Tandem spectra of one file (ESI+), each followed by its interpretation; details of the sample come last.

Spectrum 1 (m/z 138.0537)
INTENSE [above 25% of base peak] | 81.937, 92.049 [C6H6N+ (CH2O2 lost)], 94.064 [C6H8N+ (CO2 lost)], 138.055 [C7H8NO2+ precursor]
MODERATE [5-25%] | 66.034 [C4H4N+ (C3H4O2 lost)], 68.974, 78.034 [C5H4N+ (C2H4O2 lost)], 79.037, 82.940, 93.057, 136.044
FAINT [below 5%] | 55.937, 56.050 [C3H6N+ (C4H2O2 lost)], 69.032 [C4H5O+ (C3H3NO lost)]
Best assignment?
The ion is C7H8NO2+. Class: Pyridines and derivatives. Retention time: 0.2 min.

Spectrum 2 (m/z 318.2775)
INTENSE [above 25% of base peak] | 300.269 [C21H34N+ (H2O lost)], 318.280 [C21H36NO+ precursor]
MODERATE [5-25%] | 170.190 [C11H24N+], 301.268
FAINT [below 5%] | 70.078, 83.071, 83.084 [C6H11+], 132.081, 146.095, 164.109, 171.192, 188.144, 226.215 [C14H28NO+ (C7H8 lost)]
What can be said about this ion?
The ion is C21H36NO+. Class: Organonitrogen compounds. Retention time: 2.2 min.

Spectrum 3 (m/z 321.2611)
INTENSE [above 25% of base peak] | 89.060, 133.083, 195.121 [C8H19O5+], 321.261 [C17H37O5+ precursor]
MODERATE [5-25%] | 57.070 [C4H9+], 61.028 [C2H5O2+], 71.085 [C5H11+], 73.063 [C4H9O+], 90.068, 91.063, 107.071 [C4H11O3+], 177.117, 196.124, 277.233
What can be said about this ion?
C17H37O5+; most likely C17H36O5 as [M+H]+. No structure assigned. Class: Organooxygen compounds. Retention time: 2.3 min.
Structure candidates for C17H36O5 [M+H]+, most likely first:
  2-[2-[2-(2-nonoxyethoxy)ethoxy]ethoxy]ethanol, CCCCCCCCCOCCOCCOCCOCCO 37%
  2-[2-[2-[2-(3-methyloctoxy)ethoxy]ethoxy]ethoxy]ethanol, CCCCCC(C)CCOCCOCCOCCOCCO 4%
  other 59%

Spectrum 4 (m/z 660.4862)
INTENSE [above 25% of base peak] | 660.492 [C32H70NO12+ precursor]
MODERATE [5-25%] | 89.061 [C4H9O2+], 643.456 [C32H67O12+ (NH3 lost)]
FAINT [below 5%] | 71.084 [C5H11+], 85.103, 133.082, 134.085, 177.112 [C8H17O4+], 221.140, 229.220, 265.163 [C12H25O6+], 328.205, 353.208 [C23H29O3+], 397.263
What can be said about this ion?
C32H70NO12+; most likely C32H66O12 as [M+NH4]+. No structure assigned. Class: Organooxygen compounds. Retention time: 2.3 min.
Structure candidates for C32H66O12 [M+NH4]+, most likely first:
  CCCCCCCCCCOCCOCCOCCOCCOCCOCCOCCOCCOCCOCCOCCO 44%
  other 56%

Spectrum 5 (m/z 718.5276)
INTENSE [above 25% of base peak] | 718.533 [C35H76NO13+ precursor]
MODERATE [5-25%] | 89.059 [C4H9O2+]
FAINT [below 5%] | 57.067, 71.087 [C5H11+], 73.064 [C4H9O+], 114.133, 118.092, 133.085 [C6H13O3+], 175.094, 177.110 [C8H17O4+], 265.157 [C19H21O+], 287.258 [C17H35O3+], 701.503 [C35H73O13+ (NH3 lost)], 702.490 [C34H72NO13+ (CH4 lost)]
Best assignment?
The ion is C35H76NO13+. Class: Organooxygen compounds. Retention time: 2.4 min.

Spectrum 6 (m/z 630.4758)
INTENSE [above 25% of base peak] | 89.059 [C4H9O2+], 133.085 [C6H13O3+], 177.114, 613.450 [C31H65O11+ (NH3 lost)], 630.479 [C31H68NO11+ precursor]
MODERATE [5-25%] | 57.069 [C4H9+], 71.086 [C5H11+], 85.100 [C6H13+], 117.090 [C6H13O2+], 221.135, 243.228, 265.163 [C12H25O6+], 287.254, 614.449 [C30H64NO11+ (CH4 lost)]
What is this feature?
The ion is C31H68NO11+. Class: Organooxygen compounds. Retention time: 2.4 min.

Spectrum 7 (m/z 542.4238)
INTENSE [above 25% of base peak] | 542.426 [C27H60NO9+ precursor]
MODERATE [5-25%] | 89.059 [C4H9O2+], 133.084 [C6H13O3+], 525.397 [C27H57O9+ (NH3 lost)], 526.404
FAINT [below 5%] | 57.070 [C4H9+], 85.099 [C6H13+], 199.202, 222.141, 243.238, 287.261, 371.219, 481.360, 527.400
What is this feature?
C27H60NO9+; most likely C27H56O9 as [M+NH4]+. No structure assigned. Class: Organooxygen compounds. Retention time: 2.5 min.
Structure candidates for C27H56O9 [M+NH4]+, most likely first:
  CCCCCCCCCCCOCCOCCOCCOCCOCCOCCOCCOCCO 47%
  other 53%

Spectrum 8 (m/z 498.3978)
INTENSE [above 25% of base peak] | 481.372 [C25H53O8+ (NH3 lost)], 498.402 [C25H56NO8+ precursor]
MODERATE [5-25%] | 89.059 [C4H9O2+], 133.086 [C6H13O3+], 243.227, 327.196, 482.372 [C24H52NO8+ (CH4 lost)]
FAINT [below 5%] | 57.071 [C4H9+], 177.110 [C8H17O4+], 265.159, 284.174, 309.188, 328.209, 483.377
Best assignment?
The ion is C25H56NO8+. Retention time: 2.5 min.

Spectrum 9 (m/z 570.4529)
INTENSE [above 25% of base peak] | 570.455 [C29H64NO9+ precursor]
MODERATE [5-25%] | 89.060 [C4H9O2+], 133.084 [C6H13O3+], 177.112 [C8H17O4+], 553.432 [C29H61O9+ (NH3 lost)]
FAINT [below 5%] | 57.068, 71.084 [C5H11+], 85.099, 183.211 [C13H27+], 223.147 [C17H19+], 242.278, 316.293, 371.230, 554.440
Identity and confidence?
C29H64NO9+; most likely C29H60O9 as [M+NH4]+. No structure assigned. Class: Organooxygen compounds. Retention time: 2.7 min.
Structure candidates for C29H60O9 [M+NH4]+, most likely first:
  CCCCCCCCCCCCCOCCOCCOCCOCCOCCOCCOCCOCCO 33%
  CC(C)CCCCCCCCCCOCCOCCOCCOCCOCCOCCOCCOCCO 7%
  other 60%

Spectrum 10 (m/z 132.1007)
INTENSE [above 25% of base peak] | 58.064 [C3H8N+ (C3H6O2 lost)], 59.075, 132.100 [C6H14NO2+ precursor]
MODERATE [5-25%] | 60.080 [C3H10N+ (C3H4O2 lost)], 73.029 [C3H5O2+ (C3H9N lost)], 107.046
FAINT [below 5%] | 62.930, 65.037 [C5H5+ (CH9NO2 lost)], 86.101, 105.075, 119.073
What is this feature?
The ion is C6H14NO2+. Retention time: 2.8 min.
Structure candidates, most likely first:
  (2-hydroxy-3-oxopropyl)-trimethylazanium, C[N+](C)(C)CC(O)C=O as [M]+ 4%
  acetyloxymethyl(trimethyl)azanium, CC(=O)OC[N+](C)(C)C as [M]+ 4%
  Beta-alanine betaine, C[N+](C)(C)CCC(=O)[O-] as [M]+ 4%
  other 88%

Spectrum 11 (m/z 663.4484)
INTENSE [above 25% of base peak] | 663.455 [C42H64O4P+ precursor]
MODERATE [5-25%] | 607.393 [C38H56O4P+ (C4H8 lost)], 608.397
FAINT [below 5%] | 57.070, 383.133, 439.206 [C26H32O4P+], 495.266 [C30H40O4P+], 496.258, 551.328 [C34H48O4P+], 552.324, 552.381, 607.478, 609.411
Which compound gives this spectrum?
Formula C42H63O4P, ion [M+H]+. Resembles Tris(2,4-di-tert-butylphenyl)phosphate (CC(C)(C)c1ccc(OP(=O)(Oc2ccc(C(C)(C)C)cc2C(C)(C)C)Oc2ccc(C(C)(C)C)cc2C(C)(C)C)c(C(C)(C)C)c1) but not peak for peak; possibly an isomer. (Organic acids and derivatives / Organic phosphoric acids and derivatives). Retention time: 3.7 min.

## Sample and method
Species: Antarctic bacteria
Instrument: Agilent QTOF
Treatment: sodium nitroprusside (SNP)
Title: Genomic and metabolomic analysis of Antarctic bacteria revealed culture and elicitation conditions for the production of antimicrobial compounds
